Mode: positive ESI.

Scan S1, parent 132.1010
77.038;13,71.072;8,65.040;11 <C5H5+ loss of CH9NO2>,59.074;7,58.065;100 <C3H8N+ loss of C3H6O2>
ID: Ion formula C6H14NO2+; adduct and structure open. Retention 2.9 min.
Candidates, with the chance of each: Alanine betaine, CC(C(=O)[O-])[N+](C)(C)C as [M+H]+ 28% | (2-methoxy-2-oxoethyl)-trimethylazanium, COC(=O)C[N+](C)(C)C as [M]+ 6% | Beta-alanine betaine, C[N+](C)(C)CCC(=O)[O-] as [M+H]+ 5% | (3-hydroxy-2-oxopropyl)-trimethylazanium, C[N+](C)(C)CC(=O)CO as [M]+ 3% | other 58%

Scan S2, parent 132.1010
77.037;18,73.030;5 <C3H5O2+ loss of C3H9N>,64.930;6,63.024;8 <C5H3+ loss of CH11NO2>,62.929;9,60.082;12 <C3H10N+ loss of C3H4O2>,59.073;6,58.066;100 <C3H8N+ loss of C3H6O2>,56.050;14 <C3H6N+ loss of C3H8O2>,51.024;10 <C4H3+ loss of C2H11NO2>
ID: Ion formula C6H14NO2+; adduct and structure open. Retention 4.1 min.
Candidates, with the chance of each: Beta-alanine betaine, C[N+](C)(C)CCC(=O)[O-] as [M]+ 26% | Alanine betaine, CC(C(=O)[O-])[N+](C)(C)C as [M+H]+ 6% | (3-hydroxy-2-oxopropyl)-trimethylazanium, C[N+](C)(C)CC(=O)CO as [M]+ 6% | (2-methoxy-2-oxoethyl)-trimethylazanium, COC(=O)C[N+](C)(C)C as [M]+ 4% | other 58%

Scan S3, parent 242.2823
158.047;11,142.042;2,120.086;3,71.086;17 <C5H11+>,70.064;3,59.061;7,57.070;100 <C4H9+>,55.058;6
ID: Ion formula C16H36N+; adduct and structure open. Class: Organonitrogen compounds. Retention 4.1 min.

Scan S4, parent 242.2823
138.128;2,100.115;8,93.068;4,82.063;5,74.936;11,71.085;12 <C5H11+>,58.029;17,57.070;100 <C4H9+>,55.054;8 <C4H7+>
ID: Ion formula C16H36N+; adduct and structure open. Class: Organonitrogen compounds. Retention 4.3 min.

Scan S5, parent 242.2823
198.133;9,197.108;27,174.089;16,158.056;6,156.098;13,128.095;6,85.086;19,71.085;5 <C5H11+>,57.069;100 <C4H9+>,56.058;19
ID: Ion formula C16H36N+; adduct and structure open. Class: Organonitrogen compounds. Retention 4.0 min.

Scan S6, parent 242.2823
143.084;6,139.853;4,129.070;11,105.053;11,58.072;4,57.070;100 <C4H9+>,53.041;6
ID: Ion formula C16H36N+; adduct and structure open. Class: Organonitrogen compounds. Retention 3.8 min.

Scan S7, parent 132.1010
105.067;18,89.039;4,77.037;12,73.029;16 <C3H5O2+ loss of C3H9N>,71.074;5,65.037;2,60.082;7 <C3H10N+ loss of C3H4O2>,59.070;21,58.065;100 <C3H8N+ loss of C3H6O2>,57.933;3,51.026;15
ID: Ion formula C6H14NO2+; adduct and structure open. Retention 4.0 min.
Candidates, with the chance of each: (2-hydroxy-3-oxopropyl)-trimethylazanium, C[N+](C)(C)CC(O)C=O as [M]+ 4% | acetyloxymethyl(trimethyl)azanium, CC(=O)OC[N+](C)(C)C as [M]+ 4% | Beta-alanine betaine, C[N+](C)(C)CCC(=O)[O-] as [M]+ 4% | other 88%

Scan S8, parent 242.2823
202.081;4,176.088;7,144.093;14,129.916;7,115.052;6,99.021;3,72.090;6,57.069;100 <C4H9+>
ID: Ion formula C16H36N+; adduct and structure open. Class: Organonitrogen compounds. Retention 4.1 min.

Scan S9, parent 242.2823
186.125;4,185.072;13,173.083;9,115.055;14,87.028;14,57.070;100 <C4H9+>,56.049;12,53.038;12
ID: Ion formula C16H36N+; adduct and structure open. Class: Organonitrogen compounds. Retention 4.6 min.

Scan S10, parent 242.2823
172.109;5,74.099;6,57.069;100 <C4H9+>,55.053;29 <C4H7+>
ID: Ion formula C16H36N+; adduct and structure open. Class: Organonitrogen compounds. Retention 3.7 min.

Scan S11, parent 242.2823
198.100;5,122.100;11,116.067;12,102.089;4,85.026;7,79.052;15,57.069;100 <C4H9+>,56.055;11
ID: Ion formula C16H36N+; adduct and structure open. Class: Organonitrogen compounds. Retention 4.1 min.

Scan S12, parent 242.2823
150.067;11,134.069;5,58.074;11,57.072;100 <C4H9+>
ID: Ion formula C16H36N+; adduct and structure open. Class: Organonitrogen compounds. Retention 3.7 min.

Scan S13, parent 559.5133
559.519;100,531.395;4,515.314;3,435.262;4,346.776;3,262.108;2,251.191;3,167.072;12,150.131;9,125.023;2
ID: No confident match or formula. Retention 4.5 min.

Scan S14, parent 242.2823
185.059;12,71.088;4,58.072;27,57.069;100 <C4H9+>,51.940;12
ID: Ion formula C16H36N+; adduct and structure open. Class: Organonitrogen compounds. Retention 4.6 min.

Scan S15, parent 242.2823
200.076;11,172.037;7,58.073;12,57.071;100 <C4H9+>
ID: Ion formula C16H36N+; adduct and structure open. Class: Organonitrogen compounds. Retention 3.8 min.

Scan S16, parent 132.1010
107.050;3,105.070;5,102.954;9,91.057;4,89.038;11,78.042;14,72.083;8,64.927;9,60.082;11 <C3H10N+ loss of C3H4O2>,59.072;8,58.065;100 <C3H8N+ loss of C3H6O2>,53.046;3,53.039;14 <C4H5+ loss of C2H9NO2>,51.023;14 <C4H3+ loss of C2H11NO2>
ID: Ion formula C6H14NO2+; adduct and structure open. Retention 3.9 min.
Candidates, with the chance of each: Alanine betaine, CC(C(=O)[O-])[N+](C)(C)C as [M+H]+ 27% | (2-methoxy-2-oxoethyl)-trimethylazanium, COC(=O)C[N+](C)(C)C as [M]+ 6% | Beta-alanine betaine, C[N+](C)(C)CCC(=O)[O-] as [M+H]+ 5% | (3-hydroxy-2-oxopropyl)-trimethylazanium, C[N+](C)(C)CC(=O)CO as [M]+ 3% | other 59%

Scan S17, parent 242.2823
229.135;12,159.066;8,135.100;5,99.098;23,73.025;6,72.048;12,71.084;25 <C5H11+>,58.064;13 <C3H8N+>,57.069;100 <C4H9+>,57.042;26
ID: Ion formula C16H36N+; adduct and structure open. Class: Organonitrogen compounds. Retention 4.3 min.

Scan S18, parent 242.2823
164.010;6,144.062;9,112.085;11,71.084;16 <C5H11+>,58.074;8,57.070;100 <C4H9+>
ID: Ion formula C16H36N+; adduct and structure open. Class: Organonitrogen compounds. Retention 3.9 min.

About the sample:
The study covers: Scopulariopsis sp, Beauveria sp.
Acquired on: 6545 Quadrupole Time-of-Flight
Study design: Extracts of many fungi co-isolated from a mullet fish gut were compared by GNPS molecular networking to find producers of scopularide lipodepsipeptides. The runs are extracts of different fungal isolates, with no replicated comparison groups.
Material: fungal culture extract
Extract: ethyl acetate
Strain: CMB-F328
Study: FISH LIBRARY Lipodepsipeptides
